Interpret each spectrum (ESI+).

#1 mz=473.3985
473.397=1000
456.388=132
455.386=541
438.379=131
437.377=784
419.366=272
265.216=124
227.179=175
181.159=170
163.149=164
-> Composition C31H53O3+; not identified further. Retention time: 11.2 min.
Peak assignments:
  181.159 = C12H21O+
  227.179 = C17H23+
  265.216 = C17H29O2+
  419.366 = C31H47+
  437.377 = C31H49O+
  455.386 = C31H51O2+
  473.397 = C31H53O3+ precursor

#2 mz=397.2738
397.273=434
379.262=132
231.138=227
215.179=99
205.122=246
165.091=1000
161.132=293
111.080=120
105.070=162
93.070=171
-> Composition C26H37O3+; not identified further. Likely class: Prenol lipids. Retention time: 9.6 min.
Peak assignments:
  93.070 = C7H9+
  105.070 = C8H9+
  111.080 = C7H11O+
  165.091 = C10H13O2+
  205.122 = C13H17O2+
  215.179 = C16H23+
  231.138 = C15H19O2+
  379.262 = C26H35O2+
  397.273 = C26H37O3+ precursor

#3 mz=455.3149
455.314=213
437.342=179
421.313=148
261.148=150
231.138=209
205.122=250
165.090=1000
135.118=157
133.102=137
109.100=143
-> Composition C29H43O4+; not identified further. Retention time: 10.0 min.
Peak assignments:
  165.090 = C10H13O2+
  205.122 = C13H17O2+
  231.138 = C15H19O2+
  261.148 = C16H21O3+
  455.314 = C29H43O4+ precursor
Possible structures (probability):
  13'-carboxy-alpha-tocotrienol, CC(=CCCC(C)=CCCC1(C)CCc2c(C)c(O)c(C)c(C)c2O1)CCC=C(C)C(=O)O as [M+H]+: 9%
  COc1cc(C)c(OC)c(CC=C(C)CC(=O)C=C(C)CCC=C(C)CCC(O)C(C)(C)O)c1 as [M+H-H2O]+: 3%
  something else: 88%

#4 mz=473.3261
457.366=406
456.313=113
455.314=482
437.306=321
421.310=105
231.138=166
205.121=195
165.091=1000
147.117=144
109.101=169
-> Composition C29H45O5+; not identified further. Likely class: Prenol lipids. Retention time: 9.9 min.
Peak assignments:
  109.101 = C8H13+
  165.091 = C10H13O2+
  231.138 = C15H19O2+
  437.306 = C29H41O3+
  455.314 = C29H43O4+
Possible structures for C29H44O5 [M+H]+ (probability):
  COc1cc(C)c(OC)c(CC=C(C)CC(O)C=C(C)CCCC(C)C(=O)CC2OC2(C)C)c1: 5%
  COc1cc(C)c(OC)c(CC=C(C)CC(=O)C=C(C)CCCC(C)C(=O)CCC(C)(C)O)c1: 4%
  COc1cc(C)c(OC)c(CC=C(C)CC(O)C=C(C)CCC=C(C)C2CC(O)C(C)(C)O2)c1: 4%
  COc1cc(C)c(OC)c(CC=C(C)CC(=O)CC2(C)CCCC2(C)C(=O)CCC(C)(C)O)c1: 3%
  COc1cc(C)c(OC)c(CC=C(C)CC(=O)C=C(C)CCC=C(C)CCC(O)C(C)(C)O)c1: 3%
  something else: 81%

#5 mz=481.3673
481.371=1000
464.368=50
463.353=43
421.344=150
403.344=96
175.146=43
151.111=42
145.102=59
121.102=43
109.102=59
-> Unknown. Retention time: 10.9 min.

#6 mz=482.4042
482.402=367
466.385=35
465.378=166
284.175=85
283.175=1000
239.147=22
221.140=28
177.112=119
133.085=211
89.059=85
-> Likely formula C25H52O7 ([M+NH4]+, ion C25H56NO7+). Likely class: Organooxygen compounds. Retention time: 9.4 min.
Peak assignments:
  283.175 = C12H27O7+
  465.378 = C25H53O7+
  482.402 = C25H56NO7+ precursor
Possible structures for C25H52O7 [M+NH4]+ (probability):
  CCCCCCCCCCCCCOCCOCCOCCOCCOCCOCCO: 22%
  CCCCCCCCCCCC(C)OCCOCCOCCOCCOCCOCCO (in silico): 10%
  something else: 68%

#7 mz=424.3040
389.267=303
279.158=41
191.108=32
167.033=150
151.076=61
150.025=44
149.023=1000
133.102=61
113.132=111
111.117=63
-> Likely formula C24H38O5 ([M+NH4]+, ion C24H42NO5+). Likely class: Benzene and substituted derivatives. Retention time: 10.5 min.
Peak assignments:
  111.117 = C8H15+
  113.132 = C8H17+
  149.023 = C8H5O3+
  151.076 = C9H11O2+
  167.033 = C8H7O4+
  279.158 = C16H23O4+
  389.267 = C24H37O4+

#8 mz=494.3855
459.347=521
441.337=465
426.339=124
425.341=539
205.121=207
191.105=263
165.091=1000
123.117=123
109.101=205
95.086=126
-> Likely formula C29H48O5 ([M+NH4]+, ion C29H52NO5+). Likely class: Prenol lipids. Retention time: 11.2 min.
Peak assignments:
  95.086 = C7H11+
  109.101 = C8H13+
  165.091 = C10H13O2+
  205.121 = C13H17O2+
  441.337 = C29H45O3+
  459.347 = C29H47O4+

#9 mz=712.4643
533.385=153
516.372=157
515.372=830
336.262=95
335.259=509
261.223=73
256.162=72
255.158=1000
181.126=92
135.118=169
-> Not annotated. Retention time: 9.8 min.

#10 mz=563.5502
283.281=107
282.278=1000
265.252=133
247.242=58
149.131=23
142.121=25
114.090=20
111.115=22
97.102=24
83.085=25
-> Composition C36H71N2O2+; not identified further. Likely class: Fatty Acyls. Retention time: 10.4 min.
Peak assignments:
  247.242 = C18H31+
  265.252 = C18H33O+
  282.278 = C18H36NO+

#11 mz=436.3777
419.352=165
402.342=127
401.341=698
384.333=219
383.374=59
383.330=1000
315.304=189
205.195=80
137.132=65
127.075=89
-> Composition C27H50NO3+; not identified further. Retention time: 11.2 min.
Peak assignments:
  127.075 = C7H11O2+
  137.132 = C10H17+
  205.195 = C15H25+
  315.304 = C23H39+
  383.330 = C27H43O+
  401.341 = C27H45O2+
  419.352 = C27H47O3+

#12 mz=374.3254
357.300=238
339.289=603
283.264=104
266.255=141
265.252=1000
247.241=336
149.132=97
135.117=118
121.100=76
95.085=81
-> [M+NH4]+ of MG 18:1, C21H40O4. Retention time: 10.7 min.
Peak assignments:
  95.085 = C7H11+
  247.241 = C18H31+
  265.252 = C18H33O+
  339.289 = C21H39O3+
  357.300 = C21H41O4+

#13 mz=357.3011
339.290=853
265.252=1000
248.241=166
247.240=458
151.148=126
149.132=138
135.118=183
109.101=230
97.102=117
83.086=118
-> Lipid MG 18:1 (C21H40O4, [M+H]+), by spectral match. Double-bond position and branching are not determined. Belongs to monoacylglycerol. Retention time: 10.4 min.
Peak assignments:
  83.086 = C6H11+
  97.102 = C7H13+
  109.101 = C8H13+
  151.148 = C11H19+
  265.252 = C18H33O+
  339.290 = C21H39O3+

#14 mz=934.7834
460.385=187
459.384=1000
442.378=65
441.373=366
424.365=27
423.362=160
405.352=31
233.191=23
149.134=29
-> No confident match or formula. Retention time: 9.8 min.

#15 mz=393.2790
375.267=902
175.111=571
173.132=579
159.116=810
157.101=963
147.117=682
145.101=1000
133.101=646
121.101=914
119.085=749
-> Composition C27H37O2+; not identified further. Retention time: 9.5 min.
Peak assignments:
  119.085 = C9H11+
  145.101 = C11H13+
  157.101 = C12H13+
  173.132 = C13H17+
  375.267 = C27H35O+

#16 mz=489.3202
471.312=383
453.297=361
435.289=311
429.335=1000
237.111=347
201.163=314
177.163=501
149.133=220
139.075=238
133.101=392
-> Composition C29H45O6+; not identified further. Retention time: 9.5 min.
Peak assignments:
  139.075 = C8H11O2+
  177.163 = C13H21+
  201.163 = C15H21+
  237.111 = C13H17O4+
  435.289 = C29H39O3+
  471.312 = C29H43O5+

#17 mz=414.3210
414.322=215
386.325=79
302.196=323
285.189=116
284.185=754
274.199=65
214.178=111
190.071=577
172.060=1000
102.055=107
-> Likely formula C23H43NO5 ([M+H]+, ion C23H44NO5+). Retention time: 11.0 min.
Peak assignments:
  102.055 = C4H8NO2+
  172.060 = C7H10NO4+
  190.071 = C7H12NO5+
  284.185 = C15H26NO4+
  302.196 = C15H28NO5+
  386.325 = C22H44NO4+
  414.322 = C23H44NO5+ precursor

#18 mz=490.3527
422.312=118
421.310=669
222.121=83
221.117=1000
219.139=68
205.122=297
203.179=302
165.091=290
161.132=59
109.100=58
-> Likely formula C29H44O5 ([M+NH4]+, ion C29H48NO5+). Retention time: 10.2 min.
Peak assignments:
  109.100 = C8H13+
  165.091 = C10H13O2+
  205.122 = C13H17O2+
  221.117 = C13H17O3+

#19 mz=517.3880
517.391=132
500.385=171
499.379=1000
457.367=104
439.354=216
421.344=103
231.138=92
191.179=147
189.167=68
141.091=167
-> Likely formula C32H52O5 ([M+H]+, ion C32H53O5+). Retention time: 9.7 min.
Peak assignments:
  141.091 = C8H13O2+
  191.179 = C14H23+
  231.138 = C15H19O2+
  457.367 = C30H49O3+
  499.379 = C32H51O4+
  517.391 = C32H53O5+ precursor

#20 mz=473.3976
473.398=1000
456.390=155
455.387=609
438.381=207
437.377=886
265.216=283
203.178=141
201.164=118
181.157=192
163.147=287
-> Composition C31H53O3+; not identified further. Retention time: 10.4 min.
Peak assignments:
  201.164 = C15H21+
  265.216 = C17H29O2+
  437.377 = C31H49O+
  455.387 = C31H51O2+
  473.398 = C31H53O3+ precursor

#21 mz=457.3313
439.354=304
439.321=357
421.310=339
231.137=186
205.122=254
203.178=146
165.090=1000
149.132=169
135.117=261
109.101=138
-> Likely formula C29H44O4 ([M+H]+, ion C29H45O4+). Retention time: 9.6 min.
Peak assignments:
  109.101 = C8H13+
  165.090 = C10H13O2+
  205.122 = C13H17O2+
  421.310 = C29H41O2+
  439.321 = C29H43O3+

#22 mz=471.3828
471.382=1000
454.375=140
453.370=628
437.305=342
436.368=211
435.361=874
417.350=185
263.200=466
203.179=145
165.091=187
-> Composition C31H51O3+; not identified further. Retention time: 10.7 min.
Peak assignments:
  165.091 = C10H13O2+
  263.200 = C17H27O2+
  417.350 = C31H45+
  435.361 = C31H47O+
  436.368 = C31H48O+•
  471.382 = C31H51O3+ precursor

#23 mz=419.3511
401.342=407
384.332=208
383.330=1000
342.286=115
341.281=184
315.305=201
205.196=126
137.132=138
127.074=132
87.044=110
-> Composition C27H47O3+; not identified further. Retention time: 11.2 min.
Peak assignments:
  87.044 = C4H7O2+
  137.132 = C10H17+
  205.196 = C15H25+
  315.305 = C23H39+
  383.330 = C27H43O+
  401.342 = C27H45O2+

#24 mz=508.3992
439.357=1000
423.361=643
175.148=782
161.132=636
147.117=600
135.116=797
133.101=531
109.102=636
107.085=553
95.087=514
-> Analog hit: alisol A 24-acetate | CC(=O)OC(C(O)CC(C)C1=C2CC(O)C3C4(C)CCC(=O)C(C)(C)C4CCC3(C)C2(C)CC1)C(C)(C)O | [M+NH4]+ | delta -42.0106 | -C2H2O. Ion C30H54NO5+, neutral C30H50O5. The scaffold is a hypothesis. Retention time: 9.7 min.
Peak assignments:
  107.085 = C8H11+

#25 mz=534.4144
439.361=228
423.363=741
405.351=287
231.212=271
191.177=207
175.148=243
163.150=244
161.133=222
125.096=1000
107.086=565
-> Composition C32H56NO5+; not identified further. Retention time: 11.3 min.
Peak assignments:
  107.086 = C8H11+
  125.096 = C8H13O+
  405.351 = C30H45+
  423.363 = C30H47O+

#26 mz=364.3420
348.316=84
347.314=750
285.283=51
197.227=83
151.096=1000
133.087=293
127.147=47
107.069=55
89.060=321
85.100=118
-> Likely formula C20H42O4 ([M+NH4]+, ion C20H46NO4+). Likely class: Organooxygen compounds. Retention time: 10.8 min.
Peak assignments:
  127.147 = C9H19+
  151.096 = C6H15O4+
  197.227 = C14H29+
  347.314 = C20H43O4+
Possible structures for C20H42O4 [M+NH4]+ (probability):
  2-[2-(2-tetradecoxyethoxy)ethoxy]ethanol, CCCCCCCCCCCCCCOCCOCCOCCO: 52%
  something else: 48%

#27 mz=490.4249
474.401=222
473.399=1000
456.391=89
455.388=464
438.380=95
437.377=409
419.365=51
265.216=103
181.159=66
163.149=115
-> Likely formula C31H52O3 ([M+NH4]+, ion C31H56NO3+). Retention time: 10.5 min.
Peak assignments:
  181.159 = C12H21O+
  265.216 = C17H29O2+
  419.365 = C31H47+
  437.377 = C31H49O+
  455.388 = C31H51O2+
  473.399 = C31H53O3+

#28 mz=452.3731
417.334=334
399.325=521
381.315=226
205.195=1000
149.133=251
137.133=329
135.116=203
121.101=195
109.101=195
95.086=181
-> Likely formula C27H46O4 ([M+NH4]+, ion C27H50NO4+). Retention time: 10.2 min.
Peak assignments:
  95.086 = C7H11+
  109.101 = C8H13+
  137.133 = C10H17+
  205.195 = C15H25+
  381.315 = C27H41O+
  399.325 = C27H43O2+

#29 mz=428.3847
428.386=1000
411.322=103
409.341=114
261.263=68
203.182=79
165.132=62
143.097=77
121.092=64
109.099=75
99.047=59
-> Not annotated. Retention time: 9.4 min.

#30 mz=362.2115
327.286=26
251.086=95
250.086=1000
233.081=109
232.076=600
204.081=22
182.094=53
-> [M+H]+ of Octocrylene (C24H27NO2); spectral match. CCCCC(CC)COC(=O)C(C#N)=C(c1ccccc1)c1ccccc1 No standard was run, so an isomer is possible. (Benzene and substituted derivatives). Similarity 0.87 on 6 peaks. Retention time: 10.8 min.
Peak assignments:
  204.081 = C15H10N+ from *C(C#N)=C(c1ccccc1)c1ccccc1
  232.076 = C16H10NO+ from *C(=O)C(C#N)=C(c1ccccc1)c1ccccc1
  250.086 = C16H12NO2+ from *OC(=O)C(C#N)=C(c1ccccc1)c1ccccc1

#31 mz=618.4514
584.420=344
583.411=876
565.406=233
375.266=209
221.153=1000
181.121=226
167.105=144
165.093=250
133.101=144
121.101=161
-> Likely formula C40H56O4 ([M+NH4]+, ion C40H60NO4+). Likely class: Prenol lipids. Retention time: 10.6 min.
Peak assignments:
  221.153 = C14H21O2+
  565.406 = C40H53O2+
  584.420 = C40H56O3+•
Possible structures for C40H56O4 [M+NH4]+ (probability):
  violaxanthin, CC(C=CC=C(C)C=CC12OC1(C)CC(O)CC2(C)C)=CC=CC=C(C)C=CC=C(C)C=CC12OC1(C)CC(O)CC2(C)C: 7%
  9'-cis-neoxanthin, CC(C=C=C1C(C)(C)CC(O)CC1(C)O)=CC=CC(C)=CC=CC=C(C)C=CC=C(C)C=CC12OC1(C)CC(O)CC2(C)C: 7%
  Capsanthin-3,6-epoxide, CC(C=CC=C(C)C=CC(=O)C1(C)CC(O)CC1(C)C)=CC=CC=C(C)C=CC=C(C)C=CC12OC(CC1(C)C)CC2(C)O: 3%
  something else: 83%

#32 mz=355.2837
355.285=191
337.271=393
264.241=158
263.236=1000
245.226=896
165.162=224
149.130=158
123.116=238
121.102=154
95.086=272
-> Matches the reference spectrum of MG 18:2: C21H38O4, ion [M+H]+. (monoacylglycerol). Retention time: 9.3 min.
Peak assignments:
  95.086 = C7H11+
  245.226 = C18H29+
  263.236 = C18H31O+
  355.285 = C21H39O4+ precursor

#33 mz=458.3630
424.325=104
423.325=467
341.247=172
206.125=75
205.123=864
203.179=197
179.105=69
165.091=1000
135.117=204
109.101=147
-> Likely formula C29H44O3 ([M+NH4]+, ion C29H48NO3+). Likely class: Prenol lipids. Retention time: 11.1 min.
Peak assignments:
  109.101 = C8H13+
  165.091 = C10H13O2+
  205.123 = C13H17O2+
  341.247 = C23H33O2+
  423.325 = C29H43O2+

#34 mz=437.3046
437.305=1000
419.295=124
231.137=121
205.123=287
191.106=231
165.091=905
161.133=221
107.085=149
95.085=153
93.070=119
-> Composition C29H41O3+; not identified further. Retention time: 9.6 min.
Peak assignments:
  93.070 = C7H9+
  95.085 = C7H11+
  107.085 = C8H11+
  165.091 = C10H13O2+
  191.106 = C12H15O2+
  205.123 = C13H17O2+
  231.137 = C15H19O2+
  419.295 = C29H39O2+
  437.305 = C29H41O3+ precursor

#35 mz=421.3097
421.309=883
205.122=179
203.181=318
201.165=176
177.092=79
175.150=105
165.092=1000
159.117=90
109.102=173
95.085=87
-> Composition C29H41O2+; not identified further. May be an in-source fragment. Retention time: 9.5 min.
Peak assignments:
  95.085 = C7H11+
  109.102 = C8H13+
  165.092 = C10H13O2+
  205.122 = C13H17O2+
  421.309 = C29H41O2+ precursor

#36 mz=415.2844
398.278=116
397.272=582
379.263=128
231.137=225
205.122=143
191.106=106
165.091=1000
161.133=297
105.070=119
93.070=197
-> Composition C26H39O4+; not identified further. Retention time: 9.6 min.
Peak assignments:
  93.070 = C7H9+
  105.070 = C8H9+
  165.091 = C10H13O2+
  191.106 = C12H15O2+
  205.122 = C13H17O2+
  231.137 = C15H19O2+
  379.263 = C26H35O2+
  397.272 = C26H37O3+

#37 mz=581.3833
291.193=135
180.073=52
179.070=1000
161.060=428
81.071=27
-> Composition C36H53O6+; not identified further. Likely class: Cinnamic acids and derivatives. Retention time: 10.3 min.
Peak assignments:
  161.060 = C10H9O2+
  179.070 = C10H11O3+
Possible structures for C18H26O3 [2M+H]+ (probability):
  Octinoxate, CCCCC(CC)COC(=O)C=Cc1ccc(OC)cc1: 30%
  octyl 3-(4-methoxyphenyl)prop-2-enoate, CCCCCCCCOC(=O)C=Cc1ccc(OC)cc1: 17%
  octan-2-yl (E)-3-(4-methoxyphenyl)prop-2-enoate, CCCCCCC(C)OC(=O)C=Cc1ccc(OC)cc1: 3%
  octan-3-yl 3-(4-methoxyphenyl)prop-2-enoate, CCCCCC(CC)OC(=O)C=Cc1ccc(OC)cc1: 3%
  something else: 47%

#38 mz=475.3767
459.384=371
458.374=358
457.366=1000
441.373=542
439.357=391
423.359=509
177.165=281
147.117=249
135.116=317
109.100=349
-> Composition C30H51O4+; not identified further. Likely class: Prenol lipids. Retention time: 9.4 min.
Peak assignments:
  109.100 = C8H13+
  177.165 = C13H21+
  439.357 = C30H47O2+
  457.366 = C30H49O3+
  458.374 = C30H50O3+•

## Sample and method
Source given for the study: eudicotyledons
Mass spectrometer: Maxis II q-TOF
Preparation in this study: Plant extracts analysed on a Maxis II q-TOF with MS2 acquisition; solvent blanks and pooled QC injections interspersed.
Dataset: Various plant parts
Keywords: Euphorbia, LC-MS
